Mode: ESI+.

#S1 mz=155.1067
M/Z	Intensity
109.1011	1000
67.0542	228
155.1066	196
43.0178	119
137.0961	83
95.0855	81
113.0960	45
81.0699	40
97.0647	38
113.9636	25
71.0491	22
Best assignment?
The ion is C9H15O2+. Estimated probability 1.00. It comes off at 415 s.
Peak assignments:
- 43.0178 C2H3O+
- 67.0542 C5H7+ loss of C4H8O2
- 81.0699 C6H9+ loss of C3H6O2
- 95.0855 C7H11+ loss of C2H4O2
- 109.1011 C8H13+ loss of CH2O2
- 113.0960 C7H13O+ loss of C2H2O
- 137.0961 C9H13O+ loss of H2O
- 155.1066 C9H15O2+ precursor

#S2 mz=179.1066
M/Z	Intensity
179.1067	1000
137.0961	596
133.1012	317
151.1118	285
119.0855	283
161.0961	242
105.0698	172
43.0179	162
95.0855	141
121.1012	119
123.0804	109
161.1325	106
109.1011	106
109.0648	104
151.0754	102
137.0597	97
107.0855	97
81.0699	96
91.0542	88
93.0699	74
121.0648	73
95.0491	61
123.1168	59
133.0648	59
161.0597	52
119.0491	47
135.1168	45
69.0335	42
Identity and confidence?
The ion is C11H15O2+. Estimated probability 1.00. It comes off at 416 s.
Peak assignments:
- 43.0179 C2H3O+
- 69.0335 C4H5O+
- 81.0699 C6H9+ loss of C5H6O2
- 91.0542 C7H7+ loss of C4H8O2
- 93.0699 C7H9+ loss of C4H6O2
- 95.0491 C6H7O+ loss of C5H8O
- 95.0855 C7H11+ loss of C4H4O2
- 105.0698 C8H9+ loss of C3H6O2
- 107.0855 C8H11+ loss of C3H4O2
- 109.0648 C7H9O+ loss of C4H6O
- 109.1011 C8H13+ loss of C3H2O2
- 119.0491 C8H7O+ loss of C3H8O
- 119.0855 C9H11+ loss of C2H4O2
- 121.0648 C8H9O+ loss of C3H6O
- 123.1168 C9H15+ loss of C2O2
- 133.0648 C9H9O+ loss of C2H6O
- 133.1012 C10H13+ loss of CH2O2
- 135.1168 C10H15+ loss of CO2
- 137.0597 C8H9O2+ loss of C3H6
- 137.0961 C9H13O+ loss of C2H2O
- 151.0754 C9H11O2+ loss of C2H4
- 151.1118 C10H15O+ loss of CO
- 161.0961 C11H13O+ loss of H2O
- 179.1067 C11H15O2+ precursor

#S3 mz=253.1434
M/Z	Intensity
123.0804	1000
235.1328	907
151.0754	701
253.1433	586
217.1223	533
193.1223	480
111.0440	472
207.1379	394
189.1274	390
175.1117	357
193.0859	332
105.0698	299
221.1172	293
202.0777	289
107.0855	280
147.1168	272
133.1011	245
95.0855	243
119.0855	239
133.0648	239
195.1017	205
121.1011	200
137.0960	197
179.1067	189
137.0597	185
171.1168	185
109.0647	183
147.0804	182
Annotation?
C14H21O4+; most likely C14H20O4 as [M+H]+. No structure assigned. Estimated probability 0.83. It comes off at 417 s.
Peak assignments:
- 95.0855 C7H11+
- 105.0698 C8H9+
- 107.0855 C8H11+
- 109.0647 C7H9O+
- 111.0440 C6H7O2+
- 119.0855 C9H11+
- 133.0648 C9H9O+
- 133.1011 C10H13+
- 137.0597 C8H9O2+
- 137.0960 C9H13O+
- 147.0804 C10H11O+
- 147.1168 C11H15+
- 151.0754 C9H11O2+
- 171.1168 C13H15+ loss of CH6O4
- 175.1117 C12H15O+ loss of C2H6O3
- 179.1067 C11H15O2+ loss of C3H6O2
- 189.1274 C13H17O+ loss of CH2O2 + H2O
- 193.0859 C11H13O3+ loss of C3H8O
- 193.1223 C12H17O2+ loss of C2H4O2
- 195.1017 C11H15O3+ loss of C3H6O
- 207.1379 C13H19O2+ loss of CH2O2
- 217.1223 C14H17O2+ loss of 2 H2O
- 221.1172 C13H17O3+ loss of CH4O
- 235.1328 C14H19O3+ loss of H2O
- 253.1433 C14H21O4+ precursor

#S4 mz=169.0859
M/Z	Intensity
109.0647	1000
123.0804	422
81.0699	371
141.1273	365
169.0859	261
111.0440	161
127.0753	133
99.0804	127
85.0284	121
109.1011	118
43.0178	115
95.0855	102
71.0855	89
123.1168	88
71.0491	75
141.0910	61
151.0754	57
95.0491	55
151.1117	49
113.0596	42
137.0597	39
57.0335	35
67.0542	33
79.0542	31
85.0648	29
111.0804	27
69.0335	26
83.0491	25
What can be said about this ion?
The ion is C9H13O3+. Estimated probability 1.00. It comes off at 417 s.
Peak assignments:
- 43.0178 C2H3O+
- 71.0491 C4H7O+ loss of C5H6O2
- 71.0855 C5H11+ loss of C4H2O3
- 81.0699 C6H9+ loss of C3H4O3
- 85.0284 C4H5O2+ loss of C5H8O
- 95.0491 C6H7O+ loss of C3H6O2
- 95.0855 C7H11+ loss of C2H2O3
- 99.0804 C6H11O+ loss of C3H2O2
- 109.0647 C7H9O+ loss of C2H4O2
- 111.0440 C6H7O2+ loss of C3H6O
- 113.0596 C6H9O2+ loss of C3H4O
- 127.0753 C7H11O2+ loss of C2H2O
- 141.0910 C8H13O2+ loss of CO
- 151.0754 C9H11O2+ loss of H2O
- 169.0859 C9H13O3+ precursor

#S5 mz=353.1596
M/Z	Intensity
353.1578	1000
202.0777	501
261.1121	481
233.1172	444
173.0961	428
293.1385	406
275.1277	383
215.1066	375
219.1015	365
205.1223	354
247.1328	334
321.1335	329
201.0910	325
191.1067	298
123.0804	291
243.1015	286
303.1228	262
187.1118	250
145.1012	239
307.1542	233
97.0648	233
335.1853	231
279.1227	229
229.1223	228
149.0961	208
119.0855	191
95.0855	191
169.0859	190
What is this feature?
C18H25O7+; most likely C18H24O7 as [M+H]+. No structure assigned. Estimated probability 0.85. It comes off at 418 s.
Peak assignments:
- 95.0855 C7H11+
- 97.0648 C6H9O+
- 119.0855 C9H11+
- 145.1012 C11H13+
- 149.0961 C10H13O+
- 169.0859 C9H13O3+
- 173.0961 C12H13O+
- 187.1118 C13H15O+
- 191.1067 C12H15O2+
- 201.0910 C13H13O2+
- 205.1223 C13H17O2+
- 215.1066 C14H15O2+
- 219.1015 C13H15O3+
- 229.1223 C15H17O2+
- 233.1172 C14H17O3+
- 243.1015 C15H15O3+
- 247.1328 C15H19O3+
- 261.1121 C15H17O4+ loss of C3H8O3
- 275.1277 C16H19O4+ loss of C2H6O3
- 279.1227 C15H19O5+ loss of C3H6O2
- 293.1385 C16H21O5+ loss of C2H4O2
- 303.1228 C17H19O5+ loss of CH6O2
- 307.1542 C17H23O5+ loss of CH2O2
- 321.1335 C17H21O6+ loss of CH4O
- 353.1578 C18H25O7+ precursor

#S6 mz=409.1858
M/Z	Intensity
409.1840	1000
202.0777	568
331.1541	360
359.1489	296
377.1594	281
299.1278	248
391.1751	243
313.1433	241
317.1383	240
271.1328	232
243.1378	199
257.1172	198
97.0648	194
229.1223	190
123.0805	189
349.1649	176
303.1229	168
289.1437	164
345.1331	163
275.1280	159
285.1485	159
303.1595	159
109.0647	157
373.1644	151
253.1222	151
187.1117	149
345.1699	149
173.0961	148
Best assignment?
C21H29O8+; most likely C21H28O8 as [M+H]+. No structure assigned. Estimated probability 0.91. It comes off at 418 s.
Peak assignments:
- 97.0648 C6H9O+
- 109.0647 C7H9O+
- 173.0961 C12H13O+
- 187.1117 C13H15O+
- 229.1223 C15H17O2+
- 243.1378 C16H19O2+
- 257.1172 C16H17O3+
- 271.1328 C17H19O3+
- 275.1280 C16H19O4+
- 285.1485 C18H21O3+
- 289.1437 C17H21O4+
- 299.1278 C18H19O4+
- 303.1229 C17H19O5+
- 303.1595 C18H23O4+
- 313.1433 C19H21O4+ loss of C2H8O4
- 317.1383 C18H21O5+ loss of C3H8O3
- 331.1541 C19H23O5+ loss of C2H6O3
- 345.1331 C19H21O6+ loss of C2H8O2
- 345.1699 C20H25O5+ loss of CH2O2 + H2O
- 349.1649 C19H25O6+ loss of C2H4O2
- 359.1489 C20H23O6+ loss of CH6O2
- 373.1644 C21H25O6+ loss of 2 H2O
- 377.1594 C20H25O7+ loss of CH4O
- 391.1751 C21H27O7+ loss of H2O
- 409.1840 C21H29O8+ precursor

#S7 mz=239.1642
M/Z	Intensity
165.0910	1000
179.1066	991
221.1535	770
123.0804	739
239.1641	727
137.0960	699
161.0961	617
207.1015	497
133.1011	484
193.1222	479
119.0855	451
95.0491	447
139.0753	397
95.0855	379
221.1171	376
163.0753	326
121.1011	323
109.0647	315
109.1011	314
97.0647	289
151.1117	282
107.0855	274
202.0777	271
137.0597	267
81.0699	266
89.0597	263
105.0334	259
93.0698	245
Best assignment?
The ion is C14H23O3+. Estimated probability 1.00. It comes off at 419 s.
Peak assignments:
- 81.0699 C6H9+
- 93.0698 C7H9+
- 95.0491 C6H7O+
- 95.0855 C7H11+
- 97.0647 C6H9O+
- 105.0334 C7H5O+
- 107.0855 C8H11+
- 109.0647 C7H9O+
- 109.1011 C8H13+
- 119.0855 C9H11+
- 133.1011 C10H13+
- 137.0597 C8H9O2+
- 137.0960 C9H13O+
- 139.0753 C8H11O2+
- 151.1117 C10H15O+ loss of C4H8O2
- 161.0961 C11H13O+ loss of C3H10O2
- 165.0910 C10H13O2+ loss of C4H10O
- 179.1066 C11H15O2+ loss of C3H8O
- 193.1222 C12H17O2+ loss of C2H6O
- 221.1535 C14H21O2+ loss of H2O
- 239.1641 C14H23O3+ precursor

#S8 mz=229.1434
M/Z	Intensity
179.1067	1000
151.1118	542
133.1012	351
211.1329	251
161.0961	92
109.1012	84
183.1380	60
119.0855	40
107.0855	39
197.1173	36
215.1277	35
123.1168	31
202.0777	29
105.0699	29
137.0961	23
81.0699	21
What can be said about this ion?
C12H21O4+; most likely C12H20O4 as [M+H]+. No structure assigned. Estimated probability 0.99. It comes off at 419 s.
Peak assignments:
- 109.1012 C8H13+
- 119.0855 C9H11+
- 133.1012 C10H13+ loss of C2H8O4
- 151.1118 C10H15O+ loss of C2H6O3
- 161.0961 C11H13O+ loss of CH8O3
- 179.1067 C11H15O2+ loss of CH6O2
- 183.1380 C11H19O2+ loss of CH2O2
- 211.1329 C12H19O3+ loss of H2O

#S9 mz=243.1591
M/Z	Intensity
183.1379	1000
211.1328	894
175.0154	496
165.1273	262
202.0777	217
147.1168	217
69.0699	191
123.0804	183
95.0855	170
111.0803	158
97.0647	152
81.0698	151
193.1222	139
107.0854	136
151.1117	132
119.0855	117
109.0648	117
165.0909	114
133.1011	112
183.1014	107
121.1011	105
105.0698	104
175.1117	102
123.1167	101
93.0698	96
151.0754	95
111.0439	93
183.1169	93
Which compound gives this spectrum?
C13H23O4+; most likely C13H22O4 as [M+H]+. No structure assigned. Estimated probability 0.96. It comes off at 420 s.
Peak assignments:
- 69.0699 C5H9+
- 81.0698 C6H9+
- 93.0698 C7H9+
- 95.0855 C7H11+
- 97.0647 C6H9O+
- 105.0698 C8H9+
- 107.0854 C8H11+
- 109.0648 C7H9O+
- 111.0439 C6H7O2+
- 111.0803 C7H11O+
- 119.0855 C9H11+
- 123.1167 C9H15+
- 133.1011 C10H13+
- 147.1168 C11H15+ loss of C2H8O4
- 151.1117 C10H15O+ loss of C3H8O3
- 165.0909 C10H13O2+ loss of C3H10O2
- 165.1273 C11H17O+ loss of C2H6O3
- 175.1117 C12H15O+ loss of CH8O3
- 183.1014 C10H15O3+ loss of C3H8O
- 183.1379 C11H19O2+ loss of C2H4O2
- 193.1222 C12H17O2+ loss of CH6O2
- 211.1328 C12H19O3+ loss of CH4O

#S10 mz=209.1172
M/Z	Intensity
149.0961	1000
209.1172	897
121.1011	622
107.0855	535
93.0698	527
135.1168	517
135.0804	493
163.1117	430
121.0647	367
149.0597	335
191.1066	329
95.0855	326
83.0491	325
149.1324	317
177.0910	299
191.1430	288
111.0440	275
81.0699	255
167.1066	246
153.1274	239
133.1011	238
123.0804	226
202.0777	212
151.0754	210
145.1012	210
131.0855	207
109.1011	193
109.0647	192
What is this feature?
The ion is C12H17O3+. Estimated probability 0.99. It comes off at 421 s.
Peak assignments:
- 81.0699 C6H9+
- 83.0491 C5H7O+
- 93.0698 C7H9+
- 95.0855 C7H11+
- 107.0855 C8H11+
- 109.0647 C7H9O+
- 109.1011 C8H13+
- 111.0440 C6H7O2+ loss of C6H10O
- 121.0647 C8H9O+ loss of C4H8O2
- 131.0855 C10H11+ loss of C2H6O3
- 133.1011 C10H13+ loss of C2H4O3
- 135.0804 C9H11O+ loss of C3H6O2
- 135.1168 C10H15+ loss of C2H2O3
- 145.1012 C11H13+ loss of CH2O2 + H2O
- 149.0597 C9H9O2+ loss of C3H8O
- 149.0961 C10H13O+ loss of C2H4O2
- 151.0754 C9H11O2+ loss of C3H6O
- 153.1274 C10H17O+ loss of C2O2
- 163.1117 C11H15O+ loss of CH2O2
- 167.1066 C10H15O2+ loss of C2H2O
- 177.0910 C11H13O2+ loss of CH4O
- 191.1066 C12H15O2+ loss of H2O
- 209.1172 C12H17O3+ precursor

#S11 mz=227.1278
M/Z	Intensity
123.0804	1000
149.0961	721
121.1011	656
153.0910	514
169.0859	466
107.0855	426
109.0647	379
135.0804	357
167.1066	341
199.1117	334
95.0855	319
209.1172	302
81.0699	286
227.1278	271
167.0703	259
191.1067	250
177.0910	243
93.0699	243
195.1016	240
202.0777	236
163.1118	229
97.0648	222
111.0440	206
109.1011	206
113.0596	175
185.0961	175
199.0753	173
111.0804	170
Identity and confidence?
C12H19O4+; most likely C12H18O4 as [M+H]+. No structure assigned. Estimated probability 0.86. It comes off at 421 s.
Peak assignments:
- 81.0699 C6H9+
- 93.0699 C7H9+
- 95.0855 C7H11+
- 97.0648 C6H9O+
- 107.0855 C8H11+
- 109.0647 C7H9O+
- 109.1011 C8H13+
- 111.0440 C6H7O2+
- 111.0804 C7H11O+
- 113.0596 C6H9O2+
- 135.0804 C9H11O+ loss of C3H8O3
- 149.0961 C10H13O+ loss of C2H6O3
- 153.0910 C9H13O2+ loss of C3H6O2
- 163.1118 C11H15O+ loss of CH2O2 + H2O
- 167.0703 C9H11O3+ loss of C3H8O
- 167.1066 C10H15O2+ loss of C2H4O2
- 169.0859 C9H13O3+ loss of C3H6O
- 177.0910 C11H13O2+ loss of CH6O2
- 191.1067 C12H15O2+ loss of 2 H2O
- 195.1016 C11H15O3+ loss of CH4O
- 209.1172 C12H17O3+ loss of H2O
- 227.1278 C12H19O4+ precursor

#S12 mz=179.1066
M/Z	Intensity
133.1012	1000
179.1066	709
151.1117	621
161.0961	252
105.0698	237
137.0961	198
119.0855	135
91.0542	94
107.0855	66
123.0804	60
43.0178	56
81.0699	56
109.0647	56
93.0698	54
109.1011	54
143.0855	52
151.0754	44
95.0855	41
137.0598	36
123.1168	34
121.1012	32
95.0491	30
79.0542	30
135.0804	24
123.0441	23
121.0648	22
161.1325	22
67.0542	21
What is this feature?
The ion is C11H15O2+. Estimated probability 1.00. It comes off at 422 s.
Peak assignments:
- 43.0178 C2H3O+
- 81.0699 C6H9+ loss of C5H6O2
- 91.0542 C7H7+ loss of C4H8O2
- 93.0698 C7H9+ loss of C4H6O2
- 95.0855 C7H11+ loss of C4H4O2
- 105.0698 C8H9+ loss of C3H6O2
- 107.0855 C8H11+ loss of C3H4O2
- 109.0647 C7H9O+ loss of C4H6O
- 109.1011 C8H13+ loss of C3H2O2
- 119.0855 C9H11+ loss of C2H4O2
- 133.1012 C10H13+ loss of CH2O2
- 137.0961 C9H13O+ loss of C2H2O
- 143.0855 C11H11+ loss of 2 H2O
- 151.0754 C9H11O2+ loss of C2H4
- 151.1117 C10H15O+ loss of CO
- 161.0961 C11H13O+ loss of H2O
- 179.1066 C11H15O2+ precursor

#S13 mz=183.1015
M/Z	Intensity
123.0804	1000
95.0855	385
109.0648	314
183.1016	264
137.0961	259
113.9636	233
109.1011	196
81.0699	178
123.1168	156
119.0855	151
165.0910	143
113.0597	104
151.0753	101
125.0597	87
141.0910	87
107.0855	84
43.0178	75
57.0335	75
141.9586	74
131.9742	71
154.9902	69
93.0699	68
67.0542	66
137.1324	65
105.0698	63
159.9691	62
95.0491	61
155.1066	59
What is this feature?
The ion is C10H15O3+. Estimated probability 1.00. It comes off at 422 s.
Peak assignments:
- 43.0178 C2H3O+
- 57.0335 C3H5O+
- 67.0542 C5H7+
- 81.0699 C6H9+
- 93.0699 C7H9+ loss of C3H6O3
- 95.0491 C6H7O+ loss of C4H8O2
- 95.0855 C7H11+ loss of C3H4O3
- 105.0698 C8H9+ loss of C2H6O3
- 107.0855 C8H11+ loss of C2H4O3
- 109.0648 C7H9O+ loss of C3H6O2
- 109.1011 C8H13+ loss of C2H2O3
- 113.0597 C6H9O2+ loss of C4H6O
- 119.0855 C9H11+ loss of CH2O2 + H2O
- 125.0597 C7H9O2+ loss of C3H6O
- 137.0961 C9H13O+ loss of CH2O2
- 141.0910 C8H13O2+ loss of C2H2O
- 151.0753 C9H11O2+ loss of CH4O
- 155.1066 C9H15O2+ loss of CO
- 165.0910 C10H13O2+ loss of H2O
- 183.1016 C10H15O3+ precursor

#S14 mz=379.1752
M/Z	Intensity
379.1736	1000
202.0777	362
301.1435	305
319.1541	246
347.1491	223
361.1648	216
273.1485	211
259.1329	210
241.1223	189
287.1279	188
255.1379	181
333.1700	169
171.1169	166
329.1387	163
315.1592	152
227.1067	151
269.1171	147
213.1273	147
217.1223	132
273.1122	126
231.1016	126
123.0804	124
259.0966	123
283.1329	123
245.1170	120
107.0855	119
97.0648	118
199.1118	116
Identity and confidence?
C20H27O7+; most likely C20H26O7 as [M+H]+. No structure assigned. Estimated probability 0.87. It comes off at 422 s.
Peak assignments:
- 97.0648 C6H9O+
- 107.0855 C8H11+
- 171.1169 C13H15+
- 199.1118 C14H15O+
- 213.1273 C15H17O+
- 217.1223 C14H17O2+
- 227.1067 C15H15O2+
- 231.1016 C14H15O3+
- 241.1223 C16H17O2+
- 245.1170 C15H17O3+
- 255.1379 C17H19O2+
- 259.0966 C15H15O4+
- 259.1329 C16H19O3+
- 269.1171 C17H17O3+
- 273.1122 C16H17O4+
- 273.1485 C17H21O3+
- 283.1329 C18H19O3+ loss of C2H8O4
- 287.1279 C17H19O4+ loss of C3H8O3
- 301.1435 C18H21O4+ loss of C2H6O3
- 315.1592 C19H23O4+ loss of CH2O2 + H2O
- 319.1541 C18H23O5+ loss of C2H4O2
- 329.1387 C19H21O5+ loss of CH6O2
- 333.1700 C19H25O5+ loss of CH2O2
- 347.1491 C19H23O6+ loss of CH4O
- 361.1648 C20H25O6+ loss of H2O
- 379.1736 C20H27O7+ precursor

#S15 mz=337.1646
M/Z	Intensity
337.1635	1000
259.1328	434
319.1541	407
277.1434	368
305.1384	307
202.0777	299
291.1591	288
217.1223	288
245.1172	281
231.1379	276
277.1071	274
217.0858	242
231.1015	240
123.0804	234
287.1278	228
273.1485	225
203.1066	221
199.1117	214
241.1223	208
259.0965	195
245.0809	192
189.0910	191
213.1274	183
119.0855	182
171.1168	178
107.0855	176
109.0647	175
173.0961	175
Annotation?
C18H25O6+; most likely C18H24O6 as [M+H]+. No structure assigned. Estimated probability 0.93. It comes off at 422 s.
Peak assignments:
- 107.0855 C8H11+
- 109.0647 C7H9O+
- 119.0855 C9H11+
- 171.1168 C13H15+
- 173.0961 C12H13O+
- 189.0910 C12H13O2+
- 199.1117 C14H15O+
- 203.1066 C13H15O2+
- 213.1274 C15H17O+
- 217.0858 C13H13O3+
- 217.1223 C14H17O2+
- 231.1015 C14H15O3+
- 231.1379 C15H19O2+
- 241.1223 C16H17O2+ loss of C2H8O4
- 245.1172 C15H17O3+ loss of C3H8O3
- 259.0965 C15H15O4+ loss of C3H10O2
- 259.1328 C16H19O3+ loss of C2H6O3
- 273.1485 C17H21O3+ loss of CH2O2 + H2O
- 277.1071 C15H17O5+ loss of C3H8O
- 277.1434 C16H21O4+ loss of C2H4O2
- 287.1278 C17H19O4+ loss of CH6O2
- 291.1591 C17H23O4+ loss of CH2O2
- 305.1384 C17H21O5+ loss of CH4O
- 319.1541 C18H23O5+ loss of H2O
- 337.1635 C18H25O6+ precursor

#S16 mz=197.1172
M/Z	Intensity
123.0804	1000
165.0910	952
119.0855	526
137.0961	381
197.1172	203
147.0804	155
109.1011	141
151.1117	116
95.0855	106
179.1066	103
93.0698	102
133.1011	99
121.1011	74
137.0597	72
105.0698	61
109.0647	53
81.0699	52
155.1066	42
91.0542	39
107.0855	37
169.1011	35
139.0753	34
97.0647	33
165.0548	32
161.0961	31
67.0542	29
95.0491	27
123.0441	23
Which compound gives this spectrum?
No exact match. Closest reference: Methyl jasmonate, CCC=CCC1C(=O)CCC1CC(=O)OC ([M+H]+ 225.1485), shifted by -28.0313 (-C2H4). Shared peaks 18, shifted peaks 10. Ion C11H17O3+, neutral C11H16O3. The link is tentative. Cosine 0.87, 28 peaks. It comes off at 423 s.
Peak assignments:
- 67.0542 C5H7+
- 81.0699 C6H9+
- 91.0542 C7H7+
- 93.0698 C7H9+
- 95.0491 C6H7O+
- 95.0855 C7H11+
- 97.0647 C6H9O+
- 105.0698 C8H9+ loss of C3H8O3
- 107.0855 C8H11+ loss of C3H6O3
- 109.0647 C7H9O+ loss of C4H8O2
- 109.1011 C8H13+ loss of C3H4O3
- 119.0855 C9H11+ loss of C2H6O3
- 123.0441 C7H7O2+ loss of C4H10O
- 133.1011 C10H13+ loss of CH2O2 + H2O
- 137.0597 C8H9O2+ loss of C3H8O
- 137.0961 C9H13O+ loss of C2H4O2
- 147.0804 C10H11O+ loss of CH6O2
- 151.1117 C10H15O+ loss of CH2O2
- 161.0961 C11H13O+ loss of 2 H2O
- 165.0910 C10H13O2+ loss of CH4O
- 179.1066 C11H15O2+ loss of H2O
- 197.1172 C11H17O3+ precursor

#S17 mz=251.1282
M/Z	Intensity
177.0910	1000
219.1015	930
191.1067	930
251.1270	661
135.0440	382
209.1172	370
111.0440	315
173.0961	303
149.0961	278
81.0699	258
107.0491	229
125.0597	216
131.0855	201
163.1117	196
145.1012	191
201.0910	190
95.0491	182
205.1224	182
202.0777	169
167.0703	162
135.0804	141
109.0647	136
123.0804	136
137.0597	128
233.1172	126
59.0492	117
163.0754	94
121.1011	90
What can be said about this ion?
The ion is C14H19O4+. May be an in-source fragment. Estimated probability 1.00. It comes off at 423 s.
Peak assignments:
- 59.0492 C3H7O+
- 81.0699 C6H9+
- 95.0491 C6H7O+
- 107.0491 C7H7O+
- 109.0647 C7H9O+
- 111.0440 C6H7O2+
- 125.0597 C7H9O2+
- 131.0855 C10H11+
- 135.0440 C8H7O2+
- 135.0804 C9H11O+
- 137.0597 C8H9O2+
- 145.1012 C11H13+
- 149.0961 C10H13O+
- 163.0754 C10H11O2+ loss of C4H8O2
- 163.1117 C11H15O+ loss of C3H4O3
- 167.0703 C9H11O3+ loss of C5H8O
- 173.0961 C12H13O+ loss of C2H6O3
- 177.0910 C11H13O2+ loss of C3H6O2
- 191.1067 C12H15O2+ loss of C2H4O2
- 201.0910 C13H13O2+ loss of CH6O2
- 205.1224 C13H17O2+ loss of CH2O2
- 209.1172 C12H17O3+ loss of C2H2O
- 219.1015 C13H15O3+ loss of CH4O
- 233.1172 C14H17O3+ loss of H2O
- 251.1270 C14H19O4+ precursor

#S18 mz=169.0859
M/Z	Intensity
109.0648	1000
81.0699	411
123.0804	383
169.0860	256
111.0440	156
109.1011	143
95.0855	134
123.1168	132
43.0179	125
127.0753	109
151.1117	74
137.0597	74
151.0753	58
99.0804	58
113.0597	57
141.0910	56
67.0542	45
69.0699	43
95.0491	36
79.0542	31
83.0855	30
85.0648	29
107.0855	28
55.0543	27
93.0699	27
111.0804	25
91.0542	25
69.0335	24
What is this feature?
The ion is C9H13O3+. Estimated probability 1.00. It comes off at 424 s.
Peak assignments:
- 43.0179 C2H3O+
- 67.0542 C5H7+
- 69.0699 C5H9+
- 81.0699 C6H9+ loss of C3H4O3
- 95.0855 C7H11+ loss of C2H2O3
- 99.0804 C6H11O+ loss of C3H2O2
- 109.0648 C7H9O+ loss of C2H4O2
- 111.0440 C6H7O2+ loss of C3H6O
- 113.0597 C6H9O2+ loss of C3H4O
- 127.0753 C7H11O2+ loss of C2H2O
- 137.0597 C8H9O2+ loss of CH4O
- 141.0910 C8H13O2+ loss of CO
- 151.0753 C9H11O2+ loss of H2O
- 169.0860 C9H13O3+ precursor

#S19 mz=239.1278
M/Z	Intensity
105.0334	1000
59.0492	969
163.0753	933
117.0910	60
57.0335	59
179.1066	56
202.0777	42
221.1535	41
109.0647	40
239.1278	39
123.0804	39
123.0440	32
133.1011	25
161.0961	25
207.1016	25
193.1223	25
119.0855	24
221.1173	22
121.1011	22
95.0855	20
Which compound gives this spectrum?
C13H19O4+; most likely C13H18O4 as [M+H]+. No structure assigned. Class: Benzene and substituted derivatives. Estimated probability 0.98. It comes off at 425 s.
Peak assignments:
- 57.0335 C3H5O+
- 59.0492 C3H7O+
- 105.0334 C7H5O+
- 109.0647 C7H9O+
- 117.0910 C6H13O2+
- 163.0753 C10H11O2+ loss of C3H8O2
- 179.1066 C11H15O2+ loss of C2H4O2
- 239.1278 C13H19O4+ precursor
Ranked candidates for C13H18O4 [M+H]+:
- 1-(2-hydroxypropoxy)propan-2-yl benzoate, CC(O)COCC(C)OC(=O)c1ccccc1 (0.10)
- other (0.90)

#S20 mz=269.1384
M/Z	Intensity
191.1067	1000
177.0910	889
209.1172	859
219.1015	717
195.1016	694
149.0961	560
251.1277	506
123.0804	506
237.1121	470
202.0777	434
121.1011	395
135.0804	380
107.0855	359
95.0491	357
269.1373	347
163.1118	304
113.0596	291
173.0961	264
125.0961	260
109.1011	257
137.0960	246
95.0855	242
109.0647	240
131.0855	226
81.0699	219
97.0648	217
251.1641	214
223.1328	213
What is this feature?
C14H21O5+; most likely C14H20O5 as [M+H]+. No structure assigned. Estimated probability 0.85. It comes off at 425 s.
Peak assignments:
- 81.0699 C6H9+
- 95.0491 C6H7O+
- 95.0855 C7H11+
- 97.0648 C6H9O+
- 107.0855 C8H11+
- 109.0647 C7H9O+
- 109.1011 C8H13+
- 113.0596 C6H9O2+
- 125.0961 C8H13O+
- 131.0855 C10H11+
- 135.0804 C9H11O+
- 137.0960 C9H13O+
- 149.0961 C10H13O+
- 163.1118 C11H15O+
- 173.0961 C12H13O+ loss of C2H8O4
- 177.0910 C11H13O2+ loss of C3H8O3
- 191.1067 C12H15O2+ loss of C2H6O3
- 195.1016 C11H15O3+ loss of C3H6O2
- 209.1172 C12H17O3+ loss of C2H4O2
- 219.1015 C13H15O3+ loss of CH6O2
- 223.1328 C13H19O3+ loss of CH2O2
- 237.1121 C13H17O4+ loss of CH4O
- 251.1277 C14H19O4+ loss of H2O
- 269.1373 C14H21O5+ precursor

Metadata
Source given for the study: environmental samples
Material: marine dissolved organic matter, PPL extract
Method: laboratory 19
Extract: PPL solid-phase extraction
Title: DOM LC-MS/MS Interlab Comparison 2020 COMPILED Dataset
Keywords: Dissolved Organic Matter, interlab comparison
